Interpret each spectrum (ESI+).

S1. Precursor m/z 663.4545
s 30-100%: 495.2670 [C30H40O4P+]; 551.3294 [C34H48O4P+]; 607.3924 [C38H56O4P+]; 663.4555 [C42H64O4P+ precursor]
m 5-30%: 383.1427 [C22H24O4P+]; 439.2027
w 0-5%: 57.0708; 131.9419; 164.0030; 598.8219
Identity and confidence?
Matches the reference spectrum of Tris(2,4-di-tert-butylphenyl)phosphate. Formula C42H63O4P, ion [M+H]+, structure CC(C)(C)c1ccc(OP(=O)(Oc2ccc(C(C)(C)C)cc2C(C)(C)C)Oc2ccc(C(C)(C)C)cc2C(C)(C)C)c(C(C)(C)C)c1. A positional isomer or stereoisomer could give the same spectrum. Belongs to Organic phosphoric acids and derivatives. Retention 17.6 min.

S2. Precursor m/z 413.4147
s 30-100%: 413.4146 [C30H53+ precursor]
m 5-30%: 57.0709 [C4H9+]; 81.0706 [C6H9+]; 83.0861 [C6H11+]; 95.0860 [C7H11+]; 97.1015 [C7H13+]; 109.1017 [C8H13+]; 123.1178 [C9H15+]; 231.2107; 287.2750 [C21H35+]
Identity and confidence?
Ion formula probably C30H53+. Retention 17.4 min.

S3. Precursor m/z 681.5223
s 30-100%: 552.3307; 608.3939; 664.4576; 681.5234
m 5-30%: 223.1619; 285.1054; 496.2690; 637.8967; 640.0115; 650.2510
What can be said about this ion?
Unknown. Retention 17.7 min.

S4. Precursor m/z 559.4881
s 30-100%: 559.4887 [C40H63O+ precursor]
m 5-30%: 69.0706 [C5H9+]; 81.0706 [C6H9+]; 95.0864 [C7H11+]; 109.1018 [C8H13+]; 111.1177 [C8H15+]; 121.1017 [C9H13+]; 135.1169 [C10H15+]; 159.1172 [C12H15+]; 541.4759
What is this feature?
Ion formula probably C40H63O+. Retention 16.8 min.

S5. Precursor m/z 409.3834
s 30-100%: 409.3842 [C30H49+ precursor]
m 5-30%: 69.0707 [C5H9+]; 81.0706 [C6H9+]; 95.0862 [C7H11+]; 109.1020 [C8H13+]; 121.1012 [C9H13+]; 123.1172 [C9H15+]; 135.1171 [C10H15+]; 189.1641 [C14H21+]; 191.1795 [C14H23+]
Identity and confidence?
Ion formula C30H49+; adduct and structure open. Retention 17.4 min.

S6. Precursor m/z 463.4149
s 30-100%: 155.0704 [C8H11O3+]; 463.4150 [C30H55O3+ precursor]
m 5-30%: 57.0708 [C4H9+]; 71.0863 [C5H11+]; 133.1014 [C10H13+]; 137.0599 [C8H9O2+]; 175.1120 [C12H15O+]; 193.1234 [C12H17O2+]; 211.1329 [C12H19O3+]; 407.3521
What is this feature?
Ion formula C30H55O3+; adduct and structure open. Retention 17.0 min.

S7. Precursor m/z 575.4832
s 30-100%: 81.0706 [C6H9+]; 95.0861 [C7H11+]; 109.1017 [C8H13+]; 557.4730 [C40H61O+]; 575.4825 [C40H63O2+ precursor]
m 5-30%: 69.0707 [C5H9+]; 123.1172 [C9H15+]; 133.1015 [C10H13+]; 135.1169 [C10H15+]; 149.1327 [C11H17+]
What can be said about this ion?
Level 4: C40H63O2+. Retention 16.5 min.

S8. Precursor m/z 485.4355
s 30-100%: 95.0862 [C7H11+]; 149.1328 [C11H17+]; 485.4354 [C33H57O2+ precursor]
m 5-30%: 81.0708 [C6H9+]; 83.0862 [C6H11+]; 99.0444 [C5H7O2+]; 109.1018 [C8H13+]; 121.1014 [C9H13+]; 123.1174 [C9H15+]; 141.0910 [C8H13O2+]
What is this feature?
Ion formula C33H57O2+; adduct and structure open. Retention 16.7 min.

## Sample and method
Source: Halapricum desulfurican
Acquired on: Q Exactive
Material: archaeal cells, intact polar lipids
Strain: HSR12-1
Data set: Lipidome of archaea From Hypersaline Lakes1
